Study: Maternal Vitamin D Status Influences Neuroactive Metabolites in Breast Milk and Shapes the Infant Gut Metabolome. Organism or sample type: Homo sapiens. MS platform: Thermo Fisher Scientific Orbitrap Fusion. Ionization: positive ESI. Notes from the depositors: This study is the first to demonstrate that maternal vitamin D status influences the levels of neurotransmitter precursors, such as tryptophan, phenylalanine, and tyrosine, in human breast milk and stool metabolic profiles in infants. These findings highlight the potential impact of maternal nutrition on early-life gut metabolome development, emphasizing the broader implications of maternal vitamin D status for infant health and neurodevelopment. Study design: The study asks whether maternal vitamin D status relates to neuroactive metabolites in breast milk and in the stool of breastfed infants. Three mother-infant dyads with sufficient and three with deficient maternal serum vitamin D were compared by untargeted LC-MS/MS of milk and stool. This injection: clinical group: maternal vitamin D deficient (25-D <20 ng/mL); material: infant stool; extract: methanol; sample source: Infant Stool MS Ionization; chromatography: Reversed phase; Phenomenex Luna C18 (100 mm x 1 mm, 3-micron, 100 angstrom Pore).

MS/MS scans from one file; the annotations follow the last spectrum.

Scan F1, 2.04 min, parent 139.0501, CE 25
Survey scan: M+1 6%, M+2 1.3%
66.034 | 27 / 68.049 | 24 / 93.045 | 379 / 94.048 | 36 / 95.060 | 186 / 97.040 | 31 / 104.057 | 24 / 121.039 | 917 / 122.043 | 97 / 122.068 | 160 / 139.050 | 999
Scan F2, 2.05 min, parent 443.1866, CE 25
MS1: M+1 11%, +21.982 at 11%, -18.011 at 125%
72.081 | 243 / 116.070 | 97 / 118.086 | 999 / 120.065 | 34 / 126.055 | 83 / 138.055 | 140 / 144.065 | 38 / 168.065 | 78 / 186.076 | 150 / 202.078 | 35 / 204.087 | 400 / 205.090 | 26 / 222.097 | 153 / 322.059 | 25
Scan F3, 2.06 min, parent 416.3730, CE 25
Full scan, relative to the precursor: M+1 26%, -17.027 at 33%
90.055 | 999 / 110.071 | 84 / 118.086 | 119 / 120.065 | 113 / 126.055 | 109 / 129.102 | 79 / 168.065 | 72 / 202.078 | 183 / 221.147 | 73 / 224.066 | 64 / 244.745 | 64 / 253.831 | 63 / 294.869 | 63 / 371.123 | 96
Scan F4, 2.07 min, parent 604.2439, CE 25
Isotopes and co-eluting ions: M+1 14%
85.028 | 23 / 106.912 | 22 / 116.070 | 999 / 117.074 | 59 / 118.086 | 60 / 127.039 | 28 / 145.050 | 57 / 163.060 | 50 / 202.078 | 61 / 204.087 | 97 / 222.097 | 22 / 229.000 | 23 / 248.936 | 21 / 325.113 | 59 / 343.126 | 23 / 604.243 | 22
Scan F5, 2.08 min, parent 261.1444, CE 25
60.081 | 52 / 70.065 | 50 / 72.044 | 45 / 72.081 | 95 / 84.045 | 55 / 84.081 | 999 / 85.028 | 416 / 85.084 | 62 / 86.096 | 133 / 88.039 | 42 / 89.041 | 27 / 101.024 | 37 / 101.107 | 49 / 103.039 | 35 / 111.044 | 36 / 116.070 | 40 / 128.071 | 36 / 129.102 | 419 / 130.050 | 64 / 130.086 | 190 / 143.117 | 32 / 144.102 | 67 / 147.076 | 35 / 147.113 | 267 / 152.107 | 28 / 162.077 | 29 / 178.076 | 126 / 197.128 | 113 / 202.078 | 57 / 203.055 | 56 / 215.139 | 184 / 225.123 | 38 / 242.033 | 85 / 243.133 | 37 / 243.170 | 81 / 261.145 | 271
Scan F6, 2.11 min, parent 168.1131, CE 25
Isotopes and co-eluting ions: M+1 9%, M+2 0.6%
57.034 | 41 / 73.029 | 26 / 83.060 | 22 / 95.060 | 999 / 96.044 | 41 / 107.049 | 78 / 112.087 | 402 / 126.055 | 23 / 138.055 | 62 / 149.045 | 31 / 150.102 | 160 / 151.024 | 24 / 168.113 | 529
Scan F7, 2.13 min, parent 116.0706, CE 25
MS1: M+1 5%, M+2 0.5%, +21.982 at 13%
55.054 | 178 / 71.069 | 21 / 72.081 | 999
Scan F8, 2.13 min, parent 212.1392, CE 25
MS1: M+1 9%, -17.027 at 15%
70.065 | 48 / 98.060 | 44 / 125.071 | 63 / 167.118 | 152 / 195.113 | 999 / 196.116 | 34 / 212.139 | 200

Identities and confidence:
F1 (139.0501): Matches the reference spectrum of Urocanic acid. Formula C6H6N2O2, ion [M+H]+, structure O=C(O)C=Cc1c[nH]cn1.
Peaks: 66.034 = C4H4N+ (C2H3NO2 lost); 93.045 = C5H5N2+ (CH2O2 lost); 95.060 = C5H7N2+ (CO2 lost); 97.040 = C4H5N2O+ (C2H2O lost); 121.039 = C6H5N2O+ (H2O lost); 139.050 = C6H7N2O2+ (precursor)
F2 (443.1866): The ion is C16H31N2O12+. This ion alone may not settle the call.
Peaks: 72.081 = C4H10N+; 116.070 = C5H10NO2+; 118.086 = C5H12NO2+; 126.055 = C6H8NO2+; 138.055 = C7H8NO2+; 168.065 = C8H10NO3+; 186.076 = C8H12NO4+; 204.087 = C8H14NO5+; 222.097 = C8H16NO6+
F3 (416.3730): The ion is C24H50NO4+.
Peaks: 90.055 = C3H8NO2+; 118.086 = C5H12NO2+; 120.065 = C4H10NO3+; 126.055 = C6H8NO2+
F4 (604.2439): Formula only (level 4): ion C23H42NO17+; adduct uncertain.
Peaks: 116.070 = C5H10NO2+; 118.086 = C5H12NO2+; 145.050 = C6H9O4+; 163.060 = C6H11O5+; 204.087 = C8H14NO5+; 325.113 = C12H21O10+; 604.243 = C23H42NO17+ (precursor)
F5 (261.1444): The ion is C11H21N2O5+.
Peaks: 60.081 = C3H10N+; 70.065 = C4H8N+ (C7H13NO5 lost); 72.044 = C3H6NO+ (C8H15NO4 lost); 72.081 = C4H10N+ (C7H11NO5 lost); 84.045 = C4H6NO+ (C7H15NO4 lost); 84.081 = C5H10N+ (C6H11NO5 lost); 85.028 = C4H5O2+ (C7H16N2O3 lost); 86.096 = C5H12N+ (C6H9NO5 lost); 88.039 = C3H6NO2+ (C8H15NO3 lost); 101.107 = C5H13N2+ (C6H8O5 lost); 116.070 = C5H10NO2+ (C6H11NO3 lost); 129.102 = C6H13N2O+ (C5H8O4 lost); 130.050 = C5H8NO3+ (C6H13NO2 lost); 130.086 = C6H12NO2+ (C5H9NO3 lost); 144.102 = C7H14NO2+ (C4H7NO3 lost); 147.113 = C6H15N2O2+ (C5H6O3 lost); 197.128 = C10H17N2O2+ (CH2O2 + H2O lost); 215.139 = C10H19N2O3+ (CH2O2 lost); 261.145 = C11H21N2O5+ (precursor)
F6 (168.1131): [M+H]+ of C8H13N3O; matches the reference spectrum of CCC(=O)NCCc1c[nH]cn1. A positional isomer or stereoisomer could give the same spectrum.
Peaks: 57.034 = C3H5O+ (C5H9N3 lost); 83.060 = C4H7N2+ (C4H7NO lost); 95.060 = C5H7N2+ (C3H7NO lost); 96.044 = C5H6NO+ (C3H8N2 lost); 112.087 = C5H10N3+ (C3H4O lost); 150.102 = C8H12N3+ (H2O lost); 168.113 = C8H14N3O+ (precursor)
F7 (116.0706): The ion is C5H10NO2+.
Peaks: 55.054 = C4H7+ (CH3NO2 lost); 72.081 = C4H10N+ (CO2 lost)
F8 (212.1392): The ion is C10H18N3O2+. Likely class: Carboxylic acids and derivatives.
Possible structures (probability): O=C1C2CCCN2C(=O)C2CCCN12 as [M+NH4]+: 17%; NCCCC1NC(=O)C2CCCN2C1=O as [M+H]+: 4%; something else: 79%
Peaks: 70.065 = C4H8N+ (C6H10N2O2 lost); 98.060 = C5H8NO+ (C5H10N2O lost); 125.071 = C6H9N2O+ (C4H9NO lost); 167.118 = C9H15N2O+ (CH3NO lost); 195.113 = C10H15N2O2+ (NH3 lost); 212.139 = C10H18N3O2+ (precursor)
